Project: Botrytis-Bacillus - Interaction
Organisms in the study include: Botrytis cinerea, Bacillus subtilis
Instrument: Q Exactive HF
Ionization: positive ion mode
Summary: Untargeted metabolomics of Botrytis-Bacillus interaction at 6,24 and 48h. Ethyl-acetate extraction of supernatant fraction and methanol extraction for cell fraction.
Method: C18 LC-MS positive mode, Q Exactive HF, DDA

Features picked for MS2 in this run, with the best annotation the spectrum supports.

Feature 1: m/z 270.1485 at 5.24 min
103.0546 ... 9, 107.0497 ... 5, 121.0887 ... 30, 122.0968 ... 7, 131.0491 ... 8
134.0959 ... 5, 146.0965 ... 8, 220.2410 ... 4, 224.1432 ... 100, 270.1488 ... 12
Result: C17H20NO2+; most likely C17H19NO2 as [M+H]+. No structure assigned. Class: Carboxylic acids and derivatives.
Candidates for C17H19NO2 [M+H]+, with the chance of each: Cc1cc(C)cc(NC(Cc2ccccc2)C(=O)O)c1 (in silico) (0.12); 2-(3,4-dimethylanilino)-3-phenylpropanoic acid, Cc1ccc(NC(Cc2ccccc2)C(=O)O)cc1C (0.03); 2-(2,6-dimethylanilino)-3-phenylpropanoic acid, Cc1cccc(C)c1NC(Cc1ccccc1)C(=O)O (0.03); other (0.82)

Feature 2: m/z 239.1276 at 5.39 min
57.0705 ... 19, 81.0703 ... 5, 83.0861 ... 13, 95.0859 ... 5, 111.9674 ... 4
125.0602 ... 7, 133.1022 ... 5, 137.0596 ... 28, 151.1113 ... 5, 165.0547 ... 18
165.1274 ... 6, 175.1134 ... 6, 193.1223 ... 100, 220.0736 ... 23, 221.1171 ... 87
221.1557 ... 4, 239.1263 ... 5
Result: C13H19O4+; most likely C13H18O4 as [M+H]+. No structure assigned.

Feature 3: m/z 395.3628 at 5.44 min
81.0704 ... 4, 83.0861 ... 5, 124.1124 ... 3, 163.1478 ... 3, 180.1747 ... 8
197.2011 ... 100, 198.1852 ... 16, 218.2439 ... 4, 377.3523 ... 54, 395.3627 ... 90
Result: Tentative composition C24H47N2O2+.

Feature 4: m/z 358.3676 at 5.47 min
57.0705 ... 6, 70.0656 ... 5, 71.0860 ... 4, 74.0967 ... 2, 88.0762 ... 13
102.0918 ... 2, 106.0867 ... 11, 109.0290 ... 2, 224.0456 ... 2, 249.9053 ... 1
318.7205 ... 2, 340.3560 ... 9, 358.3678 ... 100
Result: The ion is C22H48NO2+.

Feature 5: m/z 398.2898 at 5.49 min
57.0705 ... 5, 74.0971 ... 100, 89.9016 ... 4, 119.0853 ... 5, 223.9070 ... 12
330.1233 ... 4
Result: The ion is C22H40NO5+.

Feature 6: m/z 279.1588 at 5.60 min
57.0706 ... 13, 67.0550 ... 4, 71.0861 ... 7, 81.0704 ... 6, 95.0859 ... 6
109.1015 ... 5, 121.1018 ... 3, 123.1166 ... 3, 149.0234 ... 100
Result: [M+H]+ of C16H22O4. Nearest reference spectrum Dibutyl phthalate, CCCCOC(=O)c1ccccc1C(=O)OCCCC; the fit is partial, so an isomer is as likely. Belongs to Benzenoids > Benzene and substituted derivatives.

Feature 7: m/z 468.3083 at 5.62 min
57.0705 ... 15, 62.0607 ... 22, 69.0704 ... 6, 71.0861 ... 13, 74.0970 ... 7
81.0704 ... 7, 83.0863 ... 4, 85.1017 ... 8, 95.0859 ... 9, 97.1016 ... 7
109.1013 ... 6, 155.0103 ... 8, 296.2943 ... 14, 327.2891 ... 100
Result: Fragments are those of a lysophosphatidylethanolamine. Mass fits LPE 17:0, C22H46NO7P, as [M+H]+. The spectrum gives chain length, not branching or attachment site.

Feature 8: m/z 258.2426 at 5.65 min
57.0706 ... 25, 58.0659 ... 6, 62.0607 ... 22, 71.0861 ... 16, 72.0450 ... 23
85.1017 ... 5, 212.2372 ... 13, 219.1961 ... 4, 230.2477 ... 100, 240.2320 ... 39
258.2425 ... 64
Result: C15H32NO2+; most likely C15H31NO2 as [M+H]+. No structure assigned. Class: Carboxylic acids and derivatives.
Candidates for C15H31NO2 [M+H]+, with the chance of each: CCCCCCCCCCCCN(C=O)CCO (in silico) (0.20); other (0.80)

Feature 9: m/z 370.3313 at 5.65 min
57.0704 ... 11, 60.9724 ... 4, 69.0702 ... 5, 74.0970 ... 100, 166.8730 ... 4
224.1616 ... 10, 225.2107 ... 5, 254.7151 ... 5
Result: The ion is C22H44NO3+.

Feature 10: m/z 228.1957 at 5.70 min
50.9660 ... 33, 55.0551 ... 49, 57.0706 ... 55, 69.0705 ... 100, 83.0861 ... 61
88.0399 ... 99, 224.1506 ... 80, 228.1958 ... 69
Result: The ion is C13H26NO2+.

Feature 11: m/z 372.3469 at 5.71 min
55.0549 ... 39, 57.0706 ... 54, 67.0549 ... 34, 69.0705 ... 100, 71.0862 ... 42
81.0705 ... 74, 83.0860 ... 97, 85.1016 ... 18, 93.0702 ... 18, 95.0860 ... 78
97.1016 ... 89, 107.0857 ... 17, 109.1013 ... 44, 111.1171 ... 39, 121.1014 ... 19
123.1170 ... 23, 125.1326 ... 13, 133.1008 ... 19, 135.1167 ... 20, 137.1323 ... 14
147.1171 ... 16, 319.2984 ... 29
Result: The ion is C22H46NO3+.

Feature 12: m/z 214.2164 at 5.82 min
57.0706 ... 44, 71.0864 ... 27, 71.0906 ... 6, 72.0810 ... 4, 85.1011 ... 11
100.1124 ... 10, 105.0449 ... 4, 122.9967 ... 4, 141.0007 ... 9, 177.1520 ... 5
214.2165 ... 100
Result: C13H28NO+; most likely C13H27NO as [M+H]+. No structure assigned.

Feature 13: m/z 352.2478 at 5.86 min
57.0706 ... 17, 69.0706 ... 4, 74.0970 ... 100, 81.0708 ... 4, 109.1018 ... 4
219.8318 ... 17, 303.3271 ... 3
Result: The ion is C20H34NO4+.

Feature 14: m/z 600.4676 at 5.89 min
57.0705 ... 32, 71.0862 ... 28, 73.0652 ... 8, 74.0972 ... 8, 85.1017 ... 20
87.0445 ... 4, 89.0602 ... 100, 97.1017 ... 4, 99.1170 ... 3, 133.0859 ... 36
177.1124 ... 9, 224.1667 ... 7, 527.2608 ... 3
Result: The ion is C30H66NO10+. Class: Organooxygen compounds.

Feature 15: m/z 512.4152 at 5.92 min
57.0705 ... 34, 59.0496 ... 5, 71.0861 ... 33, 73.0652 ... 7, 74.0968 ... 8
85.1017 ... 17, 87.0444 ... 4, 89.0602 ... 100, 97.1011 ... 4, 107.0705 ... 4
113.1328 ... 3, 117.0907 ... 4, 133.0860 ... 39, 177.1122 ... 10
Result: The ion is C26H58NO8+. Class: Organooxygen compounds.

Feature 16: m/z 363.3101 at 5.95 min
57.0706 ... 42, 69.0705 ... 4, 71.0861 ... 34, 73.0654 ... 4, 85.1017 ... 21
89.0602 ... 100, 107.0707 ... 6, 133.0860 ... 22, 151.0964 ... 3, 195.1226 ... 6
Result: [M+H]+, C20H42O5, CCCCCCCCCCCCOCCOCCOCCOCCO, 3,6,9,12-Tetraoxatetracosan-1-ol [level 2] Chain isomers are possible.

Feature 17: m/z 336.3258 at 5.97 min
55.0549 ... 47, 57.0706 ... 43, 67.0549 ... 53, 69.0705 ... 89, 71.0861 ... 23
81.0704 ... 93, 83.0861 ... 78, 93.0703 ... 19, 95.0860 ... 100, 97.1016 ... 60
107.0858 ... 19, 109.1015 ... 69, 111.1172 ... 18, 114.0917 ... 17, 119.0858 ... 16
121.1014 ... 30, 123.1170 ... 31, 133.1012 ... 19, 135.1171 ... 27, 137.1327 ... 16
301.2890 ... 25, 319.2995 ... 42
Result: The ion is C22H42NO+.

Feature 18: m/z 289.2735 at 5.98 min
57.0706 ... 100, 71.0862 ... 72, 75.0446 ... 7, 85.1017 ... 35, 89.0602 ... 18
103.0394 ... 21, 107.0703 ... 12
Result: C17H37O3+; most likely C17H36O3 as [M+H]+. No structure assigned. Class: Glycerolipids.
Candidates for C17H36O3 [M+H]+, with the chance of each: 2-methoxy-3-tridecoxypropan-1-ol, CCCCCCCCCCCCCOCC(CO)OC (0.09); 2-(2-tridecoxyethoxy)ethanol, CCCCCCCCCCCCCOCCOCCO (0.04); other (0.87)

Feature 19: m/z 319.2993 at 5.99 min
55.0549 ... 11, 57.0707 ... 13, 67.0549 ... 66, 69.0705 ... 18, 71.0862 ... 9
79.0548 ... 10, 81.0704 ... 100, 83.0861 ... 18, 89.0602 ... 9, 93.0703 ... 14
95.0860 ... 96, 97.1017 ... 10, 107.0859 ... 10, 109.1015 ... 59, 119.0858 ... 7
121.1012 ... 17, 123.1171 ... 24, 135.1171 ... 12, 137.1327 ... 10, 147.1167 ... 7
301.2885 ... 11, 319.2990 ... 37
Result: The ion is C22H39O+. Class: Fatty Acyls. Co-elutes with 17, which gives this ion as a fragment: possibly formed in the source.

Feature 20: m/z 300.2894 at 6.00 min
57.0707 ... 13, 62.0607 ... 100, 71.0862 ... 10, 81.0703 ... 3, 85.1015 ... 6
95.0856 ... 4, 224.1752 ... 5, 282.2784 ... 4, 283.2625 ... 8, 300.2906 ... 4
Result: Palmitoylethanolamide, C18H37NO2, [M+H]+, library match (level 2). SMILES CCCCCCCCCCCCCCCC(=O)NCCO Lipid shorthand: NAE 16:0. Branching and double-bond position are not determined by this spectrum.

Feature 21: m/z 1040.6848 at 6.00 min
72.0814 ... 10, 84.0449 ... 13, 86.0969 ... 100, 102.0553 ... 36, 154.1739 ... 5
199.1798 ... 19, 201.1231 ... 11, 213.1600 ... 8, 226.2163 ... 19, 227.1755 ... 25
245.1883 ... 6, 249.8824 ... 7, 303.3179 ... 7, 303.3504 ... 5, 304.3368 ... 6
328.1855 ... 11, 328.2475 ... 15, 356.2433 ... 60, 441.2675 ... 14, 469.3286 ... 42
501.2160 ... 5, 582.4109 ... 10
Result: The ion is C52H94N7O14+. Class: Carboxylic acids and derivatives.

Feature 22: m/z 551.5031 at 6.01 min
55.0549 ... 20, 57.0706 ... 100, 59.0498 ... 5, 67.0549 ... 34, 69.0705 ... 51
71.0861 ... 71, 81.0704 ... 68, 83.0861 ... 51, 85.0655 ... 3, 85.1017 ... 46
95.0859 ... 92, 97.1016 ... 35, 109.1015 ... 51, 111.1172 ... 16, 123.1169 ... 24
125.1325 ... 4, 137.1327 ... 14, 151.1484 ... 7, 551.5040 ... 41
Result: The ion is C35H67O4+. Class: Glycerolipids.

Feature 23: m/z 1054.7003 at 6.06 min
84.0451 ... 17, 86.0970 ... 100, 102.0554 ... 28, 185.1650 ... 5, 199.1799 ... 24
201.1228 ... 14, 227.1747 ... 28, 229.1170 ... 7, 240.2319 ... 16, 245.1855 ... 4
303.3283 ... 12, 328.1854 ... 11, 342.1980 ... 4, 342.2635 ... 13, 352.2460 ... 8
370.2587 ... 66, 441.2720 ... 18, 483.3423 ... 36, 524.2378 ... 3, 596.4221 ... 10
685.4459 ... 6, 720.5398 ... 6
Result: The ion is C53H96N7O14+. Class: Carboxylic acids and derivatives.

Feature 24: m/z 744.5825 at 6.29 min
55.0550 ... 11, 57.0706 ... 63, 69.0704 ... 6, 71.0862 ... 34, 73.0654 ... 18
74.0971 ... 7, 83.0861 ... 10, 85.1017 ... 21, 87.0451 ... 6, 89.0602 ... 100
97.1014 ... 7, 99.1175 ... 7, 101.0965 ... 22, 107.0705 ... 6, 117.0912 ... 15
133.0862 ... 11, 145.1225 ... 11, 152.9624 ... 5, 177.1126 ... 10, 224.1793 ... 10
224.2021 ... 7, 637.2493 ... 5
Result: C38H82NO12+; most likely C38H78O12 as [M+NH4]+. No structure assigned. Class: Organooxygen compounds.
Candidates for C38H78O12 [M+NH4]+, with the chance of each: CCCCCCCCCCCCOCCOCCOCCOCCOCCOCCOCCOCCOCCOCCOCCOCCCC (0.48); CCCCCCCCCCCCCCCCOCCOCCOCCOCCOCCOCCOCCOCCOCCOCCOCCO (0.14); other (0.38)

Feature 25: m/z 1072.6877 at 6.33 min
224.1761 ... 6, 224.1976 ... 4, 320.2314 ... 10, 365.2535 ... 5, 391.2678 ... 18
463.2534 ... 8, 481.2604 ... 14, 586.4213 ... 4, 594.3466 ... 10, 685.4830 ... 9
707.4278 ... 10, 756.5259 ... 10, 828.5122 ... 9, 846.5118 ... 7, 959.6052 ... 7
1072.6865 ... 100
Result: [M+Na]+ of C54H95N7O13: Surfactin D, CC(C)CCCCCCCCCCC1CC(=O)NC(CCC(=O)O)C(=O)NC(CC(C)C)C(=O)NC(CC(C)C)C(=O)NC(C(C)C)C(=O)NC(CC(=O)O)C(=O)NC(CC(C)C)C(=O)NC(CC(C)C)C(=O)O1, or an isomer much like it. Class: Peptidomimetics.
Candidates for C54H95N7O13 [M+Na]+, with the chance of each: Surfactin D, CC(C)CCCCCCCCCCC1CC(=O)NC(CCC(=O)O)C(=O)NC(CC(C)C)C(=O)NC(CC(C)C)C(=O)NC(C(C)C)C(=O)NC(CC(=O)O)C(=O)NC(CC(C)C)C(=O)NC(CC(C)C)C(=O)O1 (0.35); CCC(C)CCCCCCCCC1CC(=O)NC(CCC(=O)OC)C(=O)NC(CC(C)C)C(=O)NC(CC(C)C)C(=O)NC(C(C)C)C(=O)NC(CC(=O)O)C(=O)NC(CC(C)C)C(=O)NC(CC(C)C)C(=O)O1 (0.09); CCCC1NC(=O)C(CCC(=O)O)NC(=O)CC(CCCCCCCCCCCC(C)C)OC(=O)C(C(C)C)NC(=O)C(CC(C)C)NC(=O)C(CC(=O)O)NC(=O)C(CC(C)C)NC(=O)C(CC(C)C)NC1=O (0.07); CCC(C)C1NC(=O)C(CC(C)C)NC(=O)C(CC(=O)O)NC(=O)C(C(C)C)NC(=O)C(CC(C)C)NC(=O)C(CC(C)C)NC(=O)C(CCC(=O)O)NC(=O)CC(CCCCCCCCCCC(C)C)OC1=O (in silico) (0.04); CCC(C)CCCCCCCCC1CC(=O)NC(CCC(=O)OC)C(=O)NC(CC(C)C)C(=O)NC(CC(C)C)C(=O)NC(C(C)C)C(=O)NC(CC(=O)O)C(=O)NC(CC(C)C)C(=O)NC(C(C)CC)C(=O)O1 (0.04); other (0.41)
